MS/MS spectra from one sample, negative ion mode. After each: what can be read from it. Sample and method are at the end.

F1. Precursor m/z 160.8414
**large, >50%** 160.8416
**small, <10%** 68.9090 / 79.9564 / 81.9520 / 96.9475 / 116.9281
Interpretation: No confident match or formula. Retention time: 0.5 min. Collision energy 57.

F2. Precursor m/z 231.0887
**large, >50%** 231.0888 [C11H11N4O2- (precursor)]
**small, <10%** 84.0060 / 91.0296 [C5H3N2-] / 105.0322 / 134.0355 [C6H4N3O- (loss of C5H7NO)] / 151.0510 [C7H7N2O2- (loss of C4H4N2)] / 176.1738 / 179.8141 / 202.8866 / 203.0572 [C9H7N4O2- (loss of C2H4)]
Interpretation: Composition C11H11N4O2-; not identified further. Confidence 0.90. Retention time: 0.5 min. Collision energy 57.
Candidates for C11H12N4O2 [M-H]-, with the chance of each: O=C1NC(=Cc2c[nH]cn2)C(=O)N2CCCC12 (in silico) 0.11 | something else 0.89

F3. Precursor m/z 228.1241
**large, >50%** 184.1337 [C10H18NO2- (loss of CO2)]
**small, <10%** 130.0872 [C6H12NO2- (loss of C5H6O2)] / 156.1388 [C9H18NO- (loss of C2O3)] / 228.1242 [C11H18NO4- (precursor)]
Interpretation: Ion C11H18NO4-, likely [M-H]- of C11H19NO4; structure open. Confidence 0.99. Retention time: 0.5 min. Collision energy 57.

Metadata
Instrument: Thermo Q Exactive HF hybrid Orbitrap
Run type: medium control
Dose: 20 µM
Material: bacterial growth medium
Medium: Brain Heart Infusion
Sample metadata: sample source: bacterial growth media; factor: Hexachlorophene
Dataset: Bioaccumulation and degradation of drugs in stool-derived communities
